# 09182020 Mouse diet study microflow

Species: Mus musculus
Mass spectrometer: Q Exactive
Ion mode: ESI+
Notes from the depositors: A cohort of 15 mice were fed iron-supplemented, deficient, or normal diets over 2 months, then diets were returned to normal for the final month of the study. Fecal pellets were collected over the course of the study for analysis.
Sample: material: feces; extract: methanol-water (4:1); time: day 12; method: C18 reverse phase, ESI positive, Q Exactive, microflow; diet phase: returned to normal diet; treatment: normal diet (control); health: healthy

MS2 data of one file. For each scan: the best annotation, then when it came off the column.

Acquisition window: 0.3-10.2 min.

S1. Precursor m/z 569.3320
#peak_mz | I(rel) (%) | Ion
81.0704 | 2 | 
95.0861 | 3 | 
105.0702 | 3 | 
107.0858 | 4 | 
119.0855 | 3 | 
131.0855 | 2 | 
143.0341 | 11 | C6H7O4+
145.1013 | 4 | C11H13+
147.1167 | 4 | 
159.1172 | 4 | C12H15+
161.1328 | 2 | 
185.1325 | 2 | 
199.1483 | 3 | 
209.1328 | 3 | 
211.1478 | 2 | 
213.1637 | 5 | C16H21+
227.1425 | 4 | 
227.1798 | 3 | 
245.1545 | 4 | 
247.1698 | 3 | 
259.1696 | 4 | 
261.1845 | 2 | 
319.2417 | 5 | 
337.2522 | 7 | 
353.2467 | 6 | 
354.2561 | 4 | 
355.2634 | 100 | C24H35O2+
373.2755 | 10 | C24H37O3+
Assignment: Ion C30H49O10+, likely [M+H]+ of C30H48O10; structure open. RT 5.07 min.

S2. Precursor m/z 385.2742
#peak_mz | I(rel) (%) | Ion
81.0705 | 7 | C6H9+
95.0859 | 7 | C7H11+
101.0600 | 8 | C5H9O2+
105.0703 | 7 | C8H9+
107.0860 | 5 | C8H11+
109.1016 | 9 | C8H13+
119.0858 | 5 | C9H11+
121.1014 | 9 | 
145.1011 | 10 | C11H13+
147.1169 | 6 | C11H15+
149.0963 | 6 | 
157.1012 | 6 | C12H13+
159.1168 | 11 | C12H15+
161.1326 | 8 | C12H17+
171.1171 | 6 | C13H15+
173.1326 | 9 | C13H17+
185.1329 | 4 | C14H17+
211.1484 | 6 | C16H19+
227.1434 | 5 | C16H19O+
239.1792 | 5 | C18H23+
245.1536 | 8 | C16H21O2+
247.1694 | 5 | 
251.1794 | 9 | 
266.2036 | 9 | C20H26+•
285.1850 | 6 | 
349.2520 | 7 | 
367.2636 | 78 | C25H35O2+
385.2739 | 100 | precursor
Assignment: Level 3: related to the [M+H-2H2O]+ ion of Muricholic acid, CC(CCC(=O)O)C1CCC2C3C(O)C(O)C4CC(O)CCC4(C)C3CCC12C, with +C (+12.0000 Da). That gives C25H37O3+. The link is tentative. RT 5.24 min.

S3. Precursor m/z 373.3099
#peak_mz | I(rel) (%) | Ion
81.0707 | 34 | C6H9+
93.0708 | 18 | C7H9+
95.0862 | 44 | C7H11+
105.0706 | 10 | C8H9+
107.0859 | 30 | C8H11+
109.1019 | 36 | C8H13+
115.0761 | 12 | C6H11O2+
121.1017 | 37 | 
123.1177 | 12 | C9H15+
133.1021 | 17 | C10H13+
135.1169 | 52 | C10H15+
147.1172 | 11 | C11H15+
149.1326 | 47 | C11H17+
151.1125 | 12 | C10H15O+
161.1339 | 11 | 
163.1484 | 30 | C12H19+
177.1285 | 16 | C12H17O+
177.1647 | 17 | C13H21+
189.1649 | 18 | C14H21+
191.1448 | 12 | 
203.1792 | 16 | C15H23+
209.1546 | 20 | C13H21O2+
231.2110 | 11 | C17H27+
263.2019 | 10 | C17H27O2+
323.2740 | 22 | C24H35+
341.2859 | 16 | 
355.2646 | 12 | 
373.3101 | 100 | precursor
Assignment: Ion formula C25H41O2+; adduct and structure open. RT 7.49 min.
Possible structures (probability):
  COC(=O)CCC(C)C1CCC2C3CCC4CC(O)CCC4(C)C3CCC12C as [M+H-H2O]+: 0.38
  COC(=O)CCC(C)C1CCC2C3CCC4CCCCC4(C)C3=CCC12C as [M+H]+: 0.07
  COC(=O)CCC(C)C1CCC2C3CCC4CCC(O)CC4(C)C3CCC12C as [M+H-H2O]+: 0.03
  CC(CCC(=O)OCO)C1CCC2C3CCC4CCCCC4(C)C3CCC12C as [M+H-H2O]+: 0.03
  COC(=O)CCC(C)C1CCC2C3CCC4(O)CCCCC4(C)C3CCC12C as [M+H-H2O]+: 0.03
  not listed: 0.46

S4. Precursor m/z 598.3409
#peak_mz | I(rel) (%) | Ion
77.1059 | 1 | 
88.0399 | 5 | C3H6NO2+
98.9721 | 1 | 
114.0553 | 12 | C5H8NO2+
115.1026 | 1 | 
124.8692 | 2 | 
131.9422 | 1 | 
133.0320 | 15 | C5H9O2S+
159.1163 | 2 | 
162.0585 | 54 | C6H12NO2S+
177.8124 | 2 | 
199.1489 | 2 | 
208.0640 | 100 | C7H14NO4S+
355.2633 | 14 | C24H35O2+
564.0412 | 2 | 
598.3433 | 6 | precursor
Assignment: Ion C31H52NO8S+, likely [M+H]+ of C31H51NO8S; structure open. RT 5.01 min.
Possible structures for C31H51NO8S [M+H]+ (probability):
  CSCCC(NCC(=O)OC1CCC2(C)C(C1)CC(O)C1C2CC(O)C2(C)C(C(C)CCC(=O)O)CCC12)C(=O)O (in silico): 0.17
  not listed: 0.83

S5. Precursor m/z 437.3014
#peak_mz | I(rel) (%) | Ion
81.0706 | 21 | C6H9+
95.0862 | 10 | C7H11+
109.1017 | 9 | C8H13+
112.0762 | 73 | C6H10NO+
121.1014 | 9 | 
123.1171 | 8 | C9H15+
129.0699 | 8 | C10H9+
129.1025 | 41 | C6H13N2O+
143.0858 | 8 | C11H11+
145.1014 | 9 | C11H13+
147.0805 | 30 | C10H11O+
147.1131 | 16 | C6H15N2O2+
151.0757 | 13 | C9H11O2+
157.1010 | 10 | C12H13+
161.0968 | 8 | C11H13O+
163.0759 | 18 | C10H11O2+
171.1164 | 10 | C13H15+
175.0757 | 19 | C11H11O2+
175.1117 | 10 | C12H15O+
189.1279 | 10 | C13H17O+
203.1064 | 8 | C13H15O2+
227.1796 | 10 | C17H23+
245.1904 | 28 | C17H25O+
255.1745 | 10 | 
273.1856 | 18 | C18H25O2+
342.2439 | 22 | C22H32NO2+
401.2806 | 100 | C24H37N2O3+
419.2904 | 89 | C24H39N2O4+
Assignment: Tentative composition C24H41N2O5+. RT 5.21 min.

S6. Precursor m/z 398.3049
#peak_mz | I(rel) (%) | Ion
81.0704 | 10 | C6H9+
93.0703 | 5 | C7H9+
95.0860 | 9 | C7H11+
107.0859 | 8 | C8H11+
109.1015 | 6 | C8H13+
119.0858 | 5 | C9H11+
121.1014 | 7 | 
133.1013 | 6 | C10H13+
135.1169 | 11 | C10H15+
147.1169 | 7 | C11H15+
149.1325 | 9 | C11H17+
161.1325 | 8 | C12H17+
163.1481 | 4 | C12H19+
167.1067 | 5 | C10H15O2+
175.1481 | 11 | C13H19+
181.1223 | 7 | C11H17O2+
187.1481 | 4 | C14H19+
189.1638 | 12 | C14H21+
195.1380 | 15 | C12H19O2+
201.1637 | 8 | C15H21+
203.1794 | 8 | C15H23+
215.1795 | 15 | C16H23+
221.1537 | 4 | C14H21O2+
229.1951 | 14 | C17H25+
243.2107 | 14 | C18H27+
321.2576 | 21 | C24H33+
339.2682 | 41 | C24H35O+
357.2788 | 100 | C24H37O2+
Assignment: Tentative composition C26H40NO2+. RT 5.77 min.

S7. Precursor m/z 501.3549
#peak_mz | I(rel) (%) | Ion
75.0772 | 1 | 
203.0684 | 2 | C10H12NaO3+
321.2767 | 9 | C19H38NaO2+
366.2957 | 1 | 
465.3734 | 1 | 
483.3452 | 14 | C29H48NaO4+
486.3336 | 2 | C28H47NaO5+•
501.3570 | 100 | precursor
Assignment: Ion C29H50NaO5+, likely [M+Na]+ of C29H50O5; structure open. RT 7.36 min.

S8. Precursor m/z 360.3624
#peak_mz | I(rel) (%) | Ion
91.0548 | 37 | C7H7+
149.0598 | 1 | 
166.9365 | 1 | 
251.7633 | 1 | 
268.3001 | 20 | C18H38N+
268.9911 | 1 | 
313.7599 | 1 | 
317.1799 | 1 | 
360.3626 | 100 | precursor
Assignment: Ion formula C25H46N+; adduct and structure open. RT 6.20 min.

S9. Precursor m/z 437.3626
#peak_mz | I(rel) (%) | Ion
81.0707 | 3 | 
83.0862 | 9 | C6H11+
95.0494 | 1 | 
95.0859 | 5 | C7H11+
97.1017 | 10 | C7H13+
105.0697 | 1 | 
107.0860 | 1 | 
109.1017 | 2 | 
111.0444 | 2 | 
111.1172 | 4 | C8H15+
123.0443 | 100 | C7H7O2+
137.0599 | 28 | C8H9O2+
149.0598 | 30 | C9H9O2+
163.0754 | 46 | C10H11O2+
177.0913 | 8 | C11H13O2+
191.1078 | 2 | 
212.1596 | 1 | 
225.1104 | 1 | 
305.2455 | 2 | 
317.2477 | 2 | 
331.2617 | 2 | 
355.1760 | 1 | 
359.2947 | 2 | 
389.3425 | 2 | 
398.4211 | 1 | 
401.2905 | 2 | 
401.3420 | 31 | C27H45O2+
419.3525 | 34 | C27H47O3+
Assignment: Ion C27H49O4+, likely [M+H]+ of C27H48O4; structure open. RT 6.92 min.
Possible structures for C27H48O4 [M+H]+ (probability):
  OCCCCCCCCCCCCCCCCCCCC(O)Cc1cc(O)cc(O)c1 (in silico): 0.07
  CCCCCCC(O)C(O)CCCCCCCCCCCCCc1cc(O)cc(O)c1 (in silico): 0.06
  not listed: 0.87

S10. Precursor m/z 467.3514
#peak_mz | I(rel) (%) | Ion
81.0707 | 6 | C6H9+
95.0862 | 9 | C7H11+
107.0862 | 7 | C8H11+
109.1016 | 9 | C8H13+
119.0853 | 5 | C9H11+
121.1014 | 6 | 
123.1175 | 6 | C9H15+
133.1017 | 10 | C10H13+
135.1170 | 5 | C10H15+
147.1167 | 9 | C11H15+
149.1329 | 9 | C11H17+
161.1325 | 12 | C12H17+
163.1479 | 14 | C12H19+
173.1326 | 9 | C13H17+
177.1645 | 6 | C13H21+
187.1485 | 12 | C14H19+
201.1647 | 13 | C15H21+
215.1795 | 12 | C16H23+
227.1792 | 5 | 
229.1951 | 5 | C17H25+
241.1944 | 23 | 
245.1901 | 5 | C17H25O+
253.1955 | 5 | C19H25+
255.2107 | 6 | C19H27+
389.3200 | 5 | 
407.3312 | 100 | C29H43O+
435.3278 | 8 | 
467.3564 | 20 | precursor
Assignment: Level 3: related to the [M+H-H2O]+ ion of methyl betulonate, C=C(C)C1CCC2(C(=O)OC)CCC3(C)C(CCC4C5(C)CCC(=O)C(C)(C)C5CCC43C)C12, with +O (+15.9949 Da). Ion formula C31H47O3+. The formula is firmer than the structure. RT 7.39 min.

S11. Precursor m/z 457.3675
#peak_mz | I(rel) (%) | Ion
81.0706 | 8 | C6H9+
95.0862 | 15 | C7H11+
107.0860 | 8 | C8H11+
109.1016 | 14 | C8H13+
121.1013 | 11 | 
123.1168 | 8 | C9H15+
135.1165 | 8 | C10H15+
147.1173 | 9 | C11H15+
149.1327 | 14 | C11H17+
161.1325 | 13 | C12H17+
163.1481 | 30 | C12H19+
175.1483 | 15 | C13H19+
177.1641 | 11 | C13H21+
187.1482 | 9 | C14H19+
189.1640 | 76 | C14H21+
191.1799 | 10 | C14H23+
201.1642 | 8 | C15H21+
203.1797 | 15 | C15H23+
215.1796 | 12 | C16H23+
217.1950 | 49 | C16H25+
229.1954 | 14 | C17H25+
231.2113 | 15 | 
241.1954 | 9 | C18H25+
243.2112 | 10 | 
249.1853 | 22 | C16H25O2+
379.3365 | 100 | C28H43+
397.3466 | 51 | C28H45O+
439.3575 | 58 | C30H47O2+
Assignment: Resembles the [M+H]+ spectrum of methyl betulonate (C=C(C)C1CCC2(C(=O)OC)CCC3(C)C(CCC4C5(C)CCC(=O)C(C)(C)C5CCC43C)C12, m/z 469.3676); the precursor differs by -C. So [M+H]+ of C30H48O3. Treat the relationship as a lead only. RT 7.57 min.

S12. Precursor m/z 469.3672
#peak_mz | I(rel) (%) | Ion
95.0861 | 30 | C7H11+
109.1015 | 15 | C8H13+
119.0859 | 17 | C9H11+
121.1015 | 17 | 
133.1013 | 20 | C10H13+
135.1171 | 18 | C10H15+
137.1327 | 16 | C10H17+
147.1170 | 16 | C11H15+
149.1326 | 19 | C11H17+
161.1324 | 43 | C12H17+
163.1482 | 28 | C12H19+
175.1483 | 39 | C13H19+
187.1484 | 24 | C14H19+
189.1640 | 19 | C14H21+
201.1639 | 22 | C15H21+
203.1795 | 21 | C15H23+
215.1797 | 40 | C16H23+
229.1953 | 41 | C17H25+
241.1953 | 100 | C18H25+
243.2107 | 20 | C18H27+
253.1951 | 49 | C19H25+
255.2109 | 26 | C19H27+
267.2112 | 40 | C20H27+
301.2160 | 19 | C20H29O2+
313.2161 | 16 | C21H29O2+
391.3365 | 73 | C29H43+
409.3468 | 68 | C29H45O+
451.3575 | 41 | C31H47O2+
Assignment: Ion C31H49O3+, likely [M+H]+ of C31H48O3; structure open. RT 7.52 min.
